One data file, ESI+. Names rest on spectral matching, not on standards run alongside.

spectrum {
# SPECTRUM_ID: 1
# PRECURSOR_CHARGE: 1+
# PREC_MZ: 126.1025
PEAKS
126.102	100 <C6H12N3+ (precursor)>;
109.076	23 <C6H9N2+ loss of NH3>;
84.080	2 <C5H10N+ loss of CH2N2>;
124.033	2
}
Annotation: Ion C6H12N3+, likely [M+H]+ of C6H11N3; structure open. Estimated probability 0.98. RT 0.3 min.
Structure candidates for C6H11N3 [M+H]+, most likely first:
- 1-Methylhistamine, Cn1cnc(CCN)c1, p=0.37
- 4-Methylhistamine, Cc1[nH]cnc1CCN, p=0.10
- none of these, p=0.53

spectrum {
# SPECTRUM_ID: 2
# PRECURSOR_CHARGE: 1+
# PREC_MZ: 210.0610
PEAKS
175.023	100 <C6H7O6+ loss of H2O + NH3>;
193.038	91;
147.028	68 <C5H7O5+ loss of CH5NO2>;
210.062	59 <C6H12NO7+ (precursor)>;
129.019	55 <C5H5O4+ loss of CH7NO3>;
101.023	24 <C4H5O3+>;
189.005	22;
139.002	21;
151.091	18;
150.054	17;
86.056	16;
157.028	15;
113.996	14;
133.056	14;
131.947	13;
148.016	12;
149.076	11;
181.029	11;
140.010	10;
150.084	10;
177.026	10;
192.093	10;
193.010	10;
133.997	9;
198.012	9;
128.040	9;
131.070	9;
165.099	8;
180.972	8;
193.110	8;
113.061	8;
126.028	8;
140.986	7;
97.102	6;
168.043	6;
157.010	5
}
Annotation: Composition C6H12NO7+; not identified further. Estimated probability 0.98. RT 0.4 min.

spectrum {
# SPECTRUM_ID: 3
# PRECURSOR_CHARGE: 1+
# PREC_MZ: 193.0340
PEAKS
129.017	100 <C5H5O4+ loss of CH2O2 + H2O>;
139.003	66;
147.031	65;
157.014	57 <C6H5O5+ loss of 2 H2O>;
175.023	41 <C6H7O6+ loss of H2O>;
115.004	8;
107.065	7;
111.010	7;
130.022	6;
132.067	6;
128.065	4;
170.016	4;
140.005	4;
81.030	4;
87.005	4;
115.054	4;
136.009	4;
146.083	4;
134.076	4;
90.055	3;
139.030	3;
149.010	3;
190.035	3;
130.051	3;
156.974	3;
176.055	3;
158.016	2
}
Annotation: Neutral formula C6H8O7 ([M+H]+); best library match Citric acid, SMILES O=C(O)CC(O)(CC(=O)O)C(=O)O. RT 0.4 min.

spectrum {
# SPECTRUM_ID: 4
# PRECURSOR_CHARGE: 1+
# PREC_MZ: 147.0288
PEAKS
129.018	100 <C5H5O4+ loss of H2O>;
130.020	22;
86.057	16;
87.005	15;
87.063	13;
128.067	12;
130.088	12;
136.950	10;
112.011	9;
90.054	9;
104.073	8;
110.993	8;
87.047	7;
84.957	4
}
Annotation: Composition C5H7O5+; not identified further. May be an in-source fragment. Estimated probability 0.96. RT 0.4 min.

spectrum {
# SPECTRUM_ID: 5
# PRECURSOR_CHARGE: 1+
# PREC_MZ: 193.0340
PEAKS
129.019	100 <C5H5O4+ loss of CH2O2 + H2O>;
139.003	37;
175.024	35 <C6H7O6+ loss of H2O>;
157.014	35 <C6H5O5+ loss of 2 H2O>;
147.029	23 <C5H7O5+ loss of CH2O2>;
115.003	7;
111.007	6 <C5H3O3+ loss of CH6O4>;
119.942	4;
132.068	3;
87.005	3;
176.025	3;
102.017	2;
159.025	2;
165.033	2;
169.961	2;
170.968	2
}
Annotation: Level 2: Citric acid | C6H8O7 | [M+H]+ | O=C(O)CC(O)(CC(=O)O)C(=O)O. RT 0.5 min.

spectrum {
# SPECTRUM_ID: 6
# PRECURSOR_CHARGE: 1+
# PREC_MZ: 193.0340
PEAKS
129.019	100 <C5H5O4+ loss of CH2O2 + H2O>;
157.015	92 <C6H5O5+ loss of 2 H2O>;
147.029	82 <C5H7O5+ loss of CH2O2>;
175.023	67 <C6H7O6+ loss of H2O>;
139.002	47;
132.066	13;
76.039	11;
130.023	9;
165.039	6;
140.006	6;
87.008	6;
114.055	6;
115.002	5;
100.009	4;
110.999	4;
132.050	4;
174.226	3;
170.918	3;
133.073	3;
116.074	2;
148.027	2
}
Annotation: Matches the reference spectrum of Citric acid. Formula C6H8O7, ion [M+H]+, structure O=C(O)CC(O)(CC(=O)O)C(=O)O. RT 0.5 min.

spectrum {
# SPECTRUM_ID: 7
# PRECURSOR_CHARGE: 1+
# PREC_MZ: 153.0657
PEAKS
153.066	100 <C7H9N2O2+ (precursor)>;
136.038	25 <C7H6NO2+ loss of NH3>;
126.057	2;
88.953	1;
110.059	1 <C6H8NO+ loss of HNCO>;
137.043	1;
80.990	1
}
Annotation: Ion C7H9N2O2+, likely [M+H]+ of C7H8N2O2; structure open. Estimated probability 0.93. RT 0.9 min.
Structure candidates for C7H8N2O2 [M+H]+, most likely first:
- N1-Methyl-4-pyridone-3-carboxamide, Cn1ccc(=O)c(C(N)=O)c1, p=0.30
- 1,5,6,7-tetrahydrocyclopenta[d]pyrimidine-2,4-dione, O=c1[nH]c2c(c(=O)[nH]1)CCC2, p=0.03
- none of these, p=0.67

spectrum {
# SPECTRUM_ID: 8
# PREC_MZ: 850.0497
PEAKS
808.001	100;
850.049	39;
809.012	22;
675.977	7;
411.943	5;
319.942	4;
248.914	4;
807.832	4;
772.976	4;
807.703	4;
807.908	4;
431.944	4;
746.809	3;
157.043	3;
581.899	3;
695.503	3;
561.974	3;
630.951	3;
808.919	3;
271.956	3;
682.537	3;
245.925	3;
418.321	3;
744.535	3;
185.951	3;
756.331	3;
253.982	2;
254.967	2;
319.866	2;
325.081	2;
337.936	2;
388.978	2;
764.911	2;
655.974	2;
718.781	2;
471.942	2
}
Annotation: Not annotated. RT 1.0 min.

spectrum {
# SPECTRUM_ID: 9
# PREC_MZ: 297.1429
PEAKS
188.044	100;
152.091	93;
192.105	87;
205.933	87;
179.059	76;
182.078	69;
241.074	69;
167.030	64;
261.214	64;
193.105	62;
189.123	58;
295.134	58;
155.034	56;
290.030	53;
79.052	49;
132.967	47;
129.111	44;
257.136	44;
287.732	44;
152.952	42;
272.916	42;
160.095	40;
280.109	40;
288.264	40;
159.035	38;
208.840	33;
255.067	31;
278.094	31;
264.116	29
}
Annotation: No annotation. RT 2.5 min.

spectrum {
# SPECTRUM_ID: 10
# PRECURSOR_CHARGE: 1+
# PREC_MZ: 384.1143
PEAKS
252.072	100;
384.119	62 <C14H18N5O8+ (precursor)>;
162.082	15;
192.051	9;
206.046	7;
136.061	7;
206.115	6;
148.063	6;
178.049	6;
160.911	5;
206.017	5;
220.125	5;
234.061	5;
253.077	5;
221.008	4;
360.943	4;
206.071	4 <C13H8N3+>;
297.284	4;
310.019	4;
382.472	4;
118.085	4;
382.146	4;
207.031	4;
259.041	4;
318.933	4;
323.942	4;
382.133	4;
331.214	3;
115.040	3 <C5H7O3+>;
190.103	3;
236.030	3;
359.063	3;
132.041	2;
207.066	2;
367.415	2;
380.015	2
}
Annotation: [M+H]+ of C14H17N5O8. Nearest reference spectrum S-N6-succinyladenosine, O=C(O)CC(Nc1ncnc2c1ncn2C1OC(CO)C(O)C1O)C(=O)O; the fit is partial, so an isomer is as likely. RT 2.7 min.

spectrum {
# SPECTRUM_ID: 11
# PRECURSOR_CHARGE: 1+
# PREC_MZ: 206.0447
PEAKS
206.044	100 <C10H8NO4+ (precursor)>;
178.049	51 <C9H8NO3+ loss of CO>;
132.043	15 <C8H6NO+ loss of C2H2O3>;
160.041	7;
129.054	7;
184.970	6;
179.046	5;
134.954	3;
108.023	3;
160.024	3;
188.028	3;
181.957	3;
189.069	3;
128.895	3;
137.021	3;
157.999	3;
193.103	2;
181.939	2;
126.998	2
}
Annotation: Ion C10H8NO4+, likely [M+H]+ of C10H7NO4; structure open. Estimated probability 0.94. RT 2.7 min.
Structure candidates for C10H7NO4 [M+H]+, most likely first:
- xanthurenic acid, O=C(O)c1cc(O)c2cccc(O)c2n1, p=0.43
- 6-hydroxykynurenic acid, O=C(O)c1cc(=O)c2cc(O)ccc2[nH]1, p=0.05
- 8-hydroperoxyquinoline-2-carboxylic acid, O=C(O)c1ccc2cccc(OO)c2n1, p=0.04
- none of these, p=0.48

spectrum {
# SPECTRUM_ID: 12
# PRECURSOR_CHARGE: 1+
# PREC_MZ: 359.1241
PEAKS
180.066	100 <C9H10NO3+>;
105.034	70 <C7H5O+>;
181.069	16;
107.041	6;
181.044	5 <C4H9N2O6+>;
199.061	4 <C9H11O5+>;
95.048	4;
162.059	3;
225.015	3;
200.129	3;
199.092	3;
270.141	2;
179.962	2;
156.074	2;
163.072	2;
202.050	2;
136.076	2;
147.045	2;
196.109	2
}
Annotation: Composition C18H19N2O6+; not identified further. Estimated probability 0.99. RT 2.8 min.

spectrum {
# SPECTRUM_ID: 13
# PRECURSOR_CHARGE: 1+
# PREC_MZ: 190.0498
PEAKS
190.050	100 <C10H8NO3+ (precursor)>;
162.056	41 <C9H8NO2+ loss of CO>;
116.050	7 <C8H6N+ loss of C2H2O3>;
162.029	6;
146.062	6;
144.046	6;
163.057	5;
127.075	3;
117.049	3;
168.026	3;
120.079	3;
113.989	2;
167.972	2;
173.104	2;
145.010	2;
144.022	2;
97.971	2;
144.974	2;
155.021	2;
173.079	2
}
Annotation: Ion C10H8NO3+, likely [M+H]+ of C10H7NO3; structure open. Estimated probability 0.99. RT 2.9 min.

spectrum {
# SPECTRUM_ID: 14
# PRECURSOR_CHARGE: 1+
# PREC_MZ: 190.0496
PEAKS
190.050	100 <C10H8NO3+ (precursor)>;
162.054	32 <C9H8NO2+ loss of CO>;
146.061	11 <C9H8NO+ loss of CO2>;
163.055	8;
144.042	6;
165.981	3;
153.028	2;
116.031	2;
167.979	2;
187.991	2;
155.072	2;
172.039	2 <C10H6NO2+ loss of H2O>;
107.070	2;
116.050	2 <C8H6N+ loss of C2H2O3>;
173.069	2;
144.900	2;
134.978	2;
149.964	1;
145.991	1;
137.059	1;
145.007	1
}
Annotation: Ion C10H8NO3+, likely [M+H]+ of C10H7NO3; structure open. Likely class: Quinolines and derivatives. Estimated probability 0.94. RT 2.9 min.

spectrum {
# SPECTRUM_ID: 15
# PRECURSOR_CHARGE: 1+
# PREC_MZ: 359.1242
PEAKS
180.066	100 <C9H10NO3+>;
105.033	61 <C7H5O+>;
181.069	11;
106.037	5
}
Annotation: Composition C18H19N2O6+; not identified further. Likely class: Benzene and substituted derivatives. Estimated probability 0.99. RT 2.9 min.

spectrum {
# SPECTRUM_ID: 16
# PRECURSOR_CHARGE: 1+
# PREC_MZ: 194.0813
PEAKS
76.039	100 <C2H6NO2+>;
194.080	92 <C10H12NO3+ (precursor)>;
91.054	68 <C7H7+ benzyl/tropylium>;
176.072	8;
92.057	8;
77.042	4;
148.077	3
}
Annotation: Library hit: Phenylacetylglycine; C10H11NO3; [M+H]+; O=C(O)CNC(=O)Cc1ccccc1. RT 3.3 min.

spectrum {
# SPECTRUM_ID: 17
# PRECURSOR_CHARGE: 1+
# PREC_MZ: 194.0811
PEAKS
76.039	100 <C2H6NO2+>;
194.081	82 <C10H12NO3+ (precursor)>;
91.054	55 <C7H7+ benzyl/tropylium>;
176.071	5 <C10H10NO2+ loss of H2O>;
92.058	4
}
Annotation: Putatively Phenylacetylglycine (C10H11NO3, [M+H]+): O=C(O)CNC(=O)Cc1ccccc1. RT 3.3 min.

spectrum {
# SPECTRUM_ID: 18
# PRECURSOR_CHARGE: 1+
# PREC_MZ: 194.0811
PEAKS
76.039	100 <C2H6NO2+>;
194.081	85 <C10H12NO3+ (precursor)>;
91.054	60 <C7H7+>;
176.071	6 <C10H10NO2+ loss of H2O>;
92.058	3;
148.077	2
}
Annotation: Composition C10H12NO3+; not identified further. May be an in-source fragment. Estimated probability 0.92. RT 3.3 min.

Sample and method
Organism: Mus musculus
Mass spectrometer: Bruker impact HD (Q-TOF)
Preparation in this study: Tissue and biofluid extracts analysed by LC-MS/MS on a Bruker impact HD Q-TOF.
Time: embryonic day 17.5
Treatment: saline (vehicle control)
Material: urine
Project: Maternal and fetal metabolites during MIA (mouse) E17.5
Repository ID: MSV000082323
